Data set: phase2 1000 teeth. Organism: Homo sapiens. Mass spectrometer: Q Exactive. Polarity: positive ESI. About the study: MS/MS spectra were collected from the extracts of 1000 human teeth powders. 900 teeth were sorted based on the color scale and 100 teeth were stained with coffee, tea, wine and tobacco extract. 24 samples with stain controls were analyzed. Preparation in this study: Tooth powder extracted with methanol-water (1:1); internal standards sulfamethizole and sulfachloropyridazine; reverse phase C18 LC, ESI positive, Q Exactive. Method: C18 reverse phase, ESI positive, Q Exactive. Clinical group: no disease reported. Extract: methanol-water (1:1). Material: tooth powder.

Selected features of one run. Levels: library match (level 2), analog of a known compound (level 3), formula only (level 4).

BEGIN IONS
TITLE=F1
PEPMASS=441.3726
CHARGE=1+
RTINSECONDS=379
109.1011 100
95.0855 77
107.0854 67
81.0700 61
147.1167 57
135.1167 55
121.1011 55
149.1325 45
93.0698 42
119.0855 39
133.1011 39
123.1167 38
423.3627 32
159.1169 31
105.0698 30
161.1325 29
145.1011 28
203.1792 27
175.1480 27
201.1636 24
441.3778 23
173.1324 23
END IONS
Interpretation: Fragments: 109.1011 C8H13+, 95.0855 C7H11+. Likely formula C30H48O2 ([M+H]+, ion C30H49O2+). Class: Prenol lipids. (p = 0.83).
Chance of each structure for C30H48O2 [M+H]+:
allobetulone, CC1(C)CCC23CCC4(C)C(CCC5C6(C)CCC(=O)C(C)(C)C6CCC54C)C2C1OC3 (0.08)
Canophyllal, CC1C(=O)CCC2C1(C)CCC1C2(C)CCC2(C)C3CC(C)(C)CCC3(C=O)CCC12C (0.06)
none of these (0.86)

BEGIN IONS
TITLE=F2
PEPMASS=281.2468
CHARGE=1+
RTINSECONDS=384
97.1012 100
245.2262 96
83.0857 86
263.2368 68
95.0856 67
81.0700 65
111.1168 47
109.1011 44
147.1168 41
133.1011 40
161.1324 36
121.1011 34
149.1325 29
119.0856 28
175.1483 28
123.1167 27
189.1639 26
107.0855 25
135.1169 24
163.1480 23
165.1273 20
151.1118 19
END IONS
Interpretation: Fragments: 263.2368 C18H31O+, 245.2262 C18H29+, 97.1012 C7H13+, 83.0857 C6H11+. Likely formula C18H32O2 ([M+H]+, ion C18H33O2+). Class: Fatty Acyls. (p = 0.83)

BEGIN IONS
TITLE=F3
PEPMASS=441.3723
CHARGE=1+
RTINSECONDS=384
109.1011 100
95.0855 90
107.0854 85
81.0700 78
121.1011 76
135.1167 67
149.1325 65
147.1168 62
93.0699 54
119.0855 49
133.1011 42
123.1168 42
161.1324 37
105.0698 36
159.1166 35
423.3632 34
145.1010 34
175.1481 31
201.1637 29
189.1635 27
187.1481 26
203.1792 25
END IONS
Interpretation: Fragments: 109.1011 C8H13+, 95.0855 C7H11+. The ion is C30H49O2+. (p = 1.00)

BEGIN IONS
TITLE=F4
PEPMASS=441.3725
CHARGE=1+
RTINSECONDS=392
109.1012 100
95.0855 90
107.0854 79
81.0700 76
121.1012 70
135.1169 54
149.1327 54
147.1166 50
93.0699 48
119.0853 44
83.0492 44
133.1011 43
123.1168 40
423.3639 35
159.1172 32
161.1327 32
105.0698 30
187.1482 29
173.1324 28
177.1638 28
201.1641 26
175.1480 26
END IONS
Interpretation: Main product ions: 109.1012 C8H13+, 107.0854 C8H11+, 95.0855 C7H11+, 81.0700 C6H9+. Likely formula C30H48O2 ([M+H]+, ion C30H49O2+). Class: Prenol lipids. (p = 0.83).
Chance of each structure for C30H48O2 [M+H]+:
allobetulone, CC1(C)CCC23CCC4(C)C(CCC5C6(C)CCC(=O)C(C)(C)C6CCC54C)C2C1OC3 (0.08)
Canophyllal, CC1C(=O)CCC2C1(C)CCC1C2(C)CCC2(C)C3CC(C)(C)CCC3(C=O)CCC12C (0.06)
none of these (0.86)

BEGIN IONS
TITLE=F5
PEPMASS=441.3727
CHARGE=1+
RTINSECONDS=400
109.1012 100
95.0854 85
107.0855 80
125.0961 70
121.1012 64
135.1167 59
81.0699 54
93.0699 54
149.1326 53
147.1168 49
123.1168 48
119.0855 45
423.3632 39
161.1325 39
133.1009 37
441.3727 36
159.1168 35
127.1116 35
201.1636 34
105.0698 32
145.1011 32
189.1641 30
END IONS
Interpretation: Fragment formulas: 125.0961 C8H13O+, 109.1012 C8H13+, 107.0855 C8H11+, 95.0854 C7H11+. The ion is C30H49O2+. Class: Prenol lipids. (p = 0.99)

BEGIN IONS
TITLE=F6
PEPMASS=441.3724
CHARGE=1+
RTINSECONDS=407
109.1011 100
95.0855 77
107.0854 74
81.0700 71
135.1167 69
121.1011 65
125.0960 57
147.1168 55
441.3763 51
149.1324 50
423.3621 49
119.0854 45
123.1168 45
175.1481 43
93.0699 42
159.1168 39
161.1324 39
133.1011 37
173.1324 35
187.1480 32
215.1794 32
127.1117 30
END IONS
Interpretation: Assigned ions: 109.1011 C8H13+, 95.0855 C7H11+. C30H48O2, [M+H]+: 22-Hydoxy-2-hopen-1-one or an isomer (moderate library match). CC(C)(O)C1CCC2(C)C1CCC1(C)C2CCC2C3(C)C(=O)C=CC(C)(C)C3CCC21C Could also be Soyaspongenol C (CC1(C)C=CC2(C)CCC3(C)C(=CCC4C5(C)CCC(O)C(C)(CO)C5CCC43C)C2C1).

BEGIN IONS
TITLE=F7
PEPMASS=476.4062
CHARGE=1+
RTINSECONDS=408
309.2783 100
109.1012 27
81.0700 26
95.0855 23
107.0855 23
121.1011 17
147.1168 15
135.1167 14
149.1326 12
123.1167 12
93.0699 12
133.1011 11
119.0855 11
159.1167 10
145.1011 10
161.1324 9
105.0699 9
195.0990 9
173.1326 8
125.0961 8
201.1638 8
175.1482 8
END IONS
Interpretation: Main product ions: 309.2783 C20H37O2+, 109.1012 C8H13+, 81.0700 C6H9+. Likely formula C30H50O3 ([M+NH4]+, ion C30H54NO3+). (p = 0.92)

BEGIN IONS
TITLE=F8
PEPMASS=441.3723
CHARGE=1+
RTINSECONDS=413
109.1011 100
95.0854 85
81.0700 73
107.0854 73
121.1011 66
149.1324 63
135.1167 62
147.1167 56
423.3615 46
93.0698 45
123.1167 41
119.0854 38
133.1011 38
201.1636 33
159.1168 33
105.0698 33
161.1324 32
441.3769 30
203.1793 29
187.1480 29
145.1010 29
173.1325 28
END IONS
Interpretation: Assigned ions: 149.1324 C11H17+, 121.1011 C9H13+, 109.1011 C8H13+, 107.0854 C8H11+, 95.0854 C7H11+, 81.0700 C6H9+. The ion is C30H49O2+. Class: Prenol lipids. (p = 1.00)
